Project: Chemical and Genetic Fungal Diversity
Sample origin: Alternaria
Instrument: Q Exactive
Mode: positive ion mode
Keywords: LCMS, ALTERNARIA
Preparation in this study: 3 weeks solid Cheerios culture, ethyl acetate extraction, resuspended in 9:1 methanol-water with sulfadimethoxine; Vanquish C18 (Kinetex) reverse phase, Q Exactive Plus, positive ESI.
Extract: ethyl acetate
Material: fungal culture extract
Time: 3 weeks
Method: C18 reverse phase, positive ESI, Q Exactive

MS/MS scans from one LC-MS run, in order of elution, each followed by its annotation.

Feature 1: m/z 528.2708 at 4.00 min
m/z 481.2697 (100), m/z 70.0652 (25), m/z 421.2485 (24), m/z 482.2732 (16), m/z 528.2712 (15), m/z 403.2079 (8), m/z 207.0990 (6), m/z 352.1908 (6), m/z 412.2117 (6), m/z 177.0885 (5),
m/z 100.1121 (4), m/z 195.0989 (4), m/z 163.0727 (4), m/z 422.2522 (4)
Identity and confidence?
Unassigned.

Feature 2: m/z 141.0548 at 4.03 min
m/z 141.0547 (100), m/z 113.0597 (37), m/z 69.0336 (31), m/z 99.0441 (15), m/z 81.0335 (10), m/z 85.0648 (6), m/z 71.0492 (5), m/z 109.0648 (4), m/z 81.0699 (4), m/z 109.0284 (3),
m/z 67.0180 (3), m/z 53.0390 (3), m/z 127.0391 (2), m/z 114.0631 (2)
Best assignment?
Assigned ions: 113.0597 C6H9O2+, 99.0441 C5H7O2+, 69.0336 C4H5O+. Ion formula C7H9O3+; adduct and structure open.

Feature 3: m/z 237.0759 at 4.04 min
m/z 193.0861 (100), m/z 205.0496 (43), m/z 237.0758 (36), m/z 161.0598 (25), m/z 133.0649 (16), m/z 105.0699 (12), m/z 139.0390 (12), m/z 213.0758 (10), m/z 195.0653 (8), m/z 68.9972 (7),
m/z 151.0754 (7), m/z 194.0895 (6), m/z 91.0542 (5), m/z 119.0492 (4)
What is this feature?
Main product ions: 205.0496 C11H9O4+, 193.0861 C11H13O3+, 161.0598 C10H9O2+, 133.0649 C9H9O+. Ion formula C12H13O5+; adduct and structure open.

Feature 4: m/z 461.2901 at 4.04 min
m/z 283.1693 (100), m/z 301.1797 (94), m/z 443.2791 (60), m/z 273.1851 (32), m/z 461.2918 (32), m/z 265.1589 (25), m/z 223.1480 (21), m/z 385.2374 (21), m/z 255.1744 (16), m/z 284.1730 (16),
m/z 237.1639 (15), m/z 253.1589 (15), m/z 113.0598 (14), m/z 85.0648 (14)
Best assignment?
Peaks explained: 443.2791 C27H39O5+, 301.1797 C19H25O3+, 283.1693 C19H23O2+, 273.1851 C18H25O2+. Ion formula C27H41O6+; adduct and structure open.

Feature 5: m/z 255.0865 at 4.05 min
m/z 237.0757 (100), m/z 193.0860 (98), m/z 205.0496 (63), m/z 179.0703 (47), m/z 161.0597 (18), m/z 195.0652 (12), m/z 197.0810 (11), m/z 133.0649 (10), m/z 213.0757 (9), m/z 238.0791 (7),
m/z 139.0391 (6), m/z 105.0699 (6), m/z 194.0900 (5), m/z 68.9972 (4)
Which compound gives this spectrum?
Main product ions: 237.0757 C12H13O5+, 193.0860 C11H13O3+. C12H15O6+; most likely C12H14O6 as [M+H]+. No structure assigned.

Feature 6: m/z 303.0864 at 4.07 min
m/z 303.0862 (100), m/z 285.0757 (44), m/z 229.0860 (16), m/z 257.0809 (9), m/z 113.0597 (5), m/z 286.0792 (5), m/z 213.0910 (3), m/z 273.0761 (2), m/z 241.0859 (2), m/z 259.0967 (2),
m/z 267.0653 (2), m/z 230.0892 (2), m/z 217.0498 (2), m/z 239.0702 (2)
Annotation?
C16H15O6+; most likely C16H14O6 as [M+H]+. No structure assigned.

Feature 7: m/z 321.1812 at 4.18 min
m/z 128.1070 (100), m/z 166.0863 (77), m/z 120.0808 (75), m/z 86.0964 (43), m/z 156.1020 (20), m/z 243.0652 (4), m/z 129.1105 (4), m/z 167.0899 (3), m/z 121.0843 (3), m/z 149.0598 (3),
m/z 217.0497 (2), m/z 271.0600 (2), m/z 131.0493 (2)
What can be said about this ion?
Main product ions: 166.0863 C9H12NO2+, 149.0598 C9H9O2+, 131.0493 C9H7O+, 128.1070 C7H14NO+, 120.0808 C8H10N+. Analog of Valylphenylalanine (CC(C)C(N)C(=O)NC(Cc1ccccc1)C(=O)O); mass difference +56.0262, +C3H4O. Ion C17H25N2O4+, neutral C17H24N2O4. The link is tentative.

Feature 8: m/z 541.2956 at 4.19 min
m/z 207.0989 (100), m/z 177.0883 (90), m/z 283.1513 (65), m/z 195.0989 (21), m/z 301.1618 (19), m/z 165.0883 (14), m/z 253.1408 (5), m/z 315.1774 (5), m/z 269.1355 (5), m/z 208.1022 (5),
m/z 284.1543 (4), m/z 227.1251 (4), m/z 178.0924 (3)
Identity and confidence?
No confident match or formula.

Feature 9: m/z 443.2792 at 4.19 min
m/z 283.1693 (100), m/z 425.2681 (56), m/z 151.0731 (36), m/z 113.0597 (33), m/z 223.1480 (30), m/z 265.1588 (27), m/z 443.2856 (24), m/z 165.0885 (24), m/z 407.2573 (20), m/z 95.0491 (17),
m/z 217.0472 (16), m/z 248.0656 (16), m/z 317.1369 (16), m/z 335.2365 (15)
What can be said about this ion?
Main product ions: 425.2681 C27H37O4+, 283.1693 C19H23O2+, 113.0597 C6H9O2+. Ion formula C27H39O5+; adduct and structure open.

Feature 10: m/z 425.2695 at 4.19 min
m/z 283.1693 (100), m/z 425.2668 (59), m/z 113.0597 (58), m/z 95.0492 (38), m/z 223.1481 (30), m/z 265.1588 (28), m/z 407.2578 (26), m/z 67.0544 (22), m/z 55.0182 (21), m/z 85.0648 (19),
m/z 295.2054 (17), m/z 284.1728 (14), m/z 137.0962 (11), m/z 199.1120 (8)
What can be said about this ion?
Fragment formulas: 407.2578 C27H35O3+, 283.1693 C19H23O2+, 265.1588 C19H21O+, 223.1481 C17H19+, 113.0597 C6H9O2+, 95.0492 C6H7O+. Ion formula C27H37O4+; adduct and structure open.

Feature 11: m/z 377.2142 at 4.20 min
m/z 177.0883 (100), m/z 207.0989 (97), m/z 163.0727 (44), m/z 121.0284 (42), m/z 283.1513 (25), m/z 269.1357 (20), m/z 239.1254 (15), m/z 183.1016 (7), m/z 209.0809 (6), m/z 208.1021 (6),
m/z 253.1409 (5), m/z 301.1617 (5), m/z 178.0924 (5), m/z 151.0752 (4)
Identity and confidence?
Peaks explained: 283.1513 C11H19N6O3+, 207.0989 C8H11N6O+, 177.0883 C7H9N6+, 163.0727 C6H7N6+. C14H28N6O6, [M+H]+: COCN(CO)c1nc(N(COC)COC)nc(N(COC)COC)n1 or an isomer (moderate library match).

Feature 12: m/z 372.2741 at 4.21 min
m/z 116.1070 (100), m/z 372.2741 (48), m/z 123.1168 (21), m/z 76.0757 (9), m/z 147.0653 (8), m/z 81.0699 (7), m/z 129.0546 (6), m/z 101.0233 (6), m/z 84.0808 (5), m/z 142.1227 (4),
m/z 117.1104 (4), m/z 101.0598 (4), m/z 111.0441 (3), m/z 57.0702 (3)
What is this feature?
C20H38NO5+; most likely C20H37NO5 as [M+H]+. No structure assigned. Class: Fatty Acyls.
Ranked candidates for C20H37NO5 [M+H]+: CCOC(=O)CCCCC(=O)OC1CC(C)(C)N(CCOC)C(C)(C)C1 (in silico) (0.13); not listed (0.87)
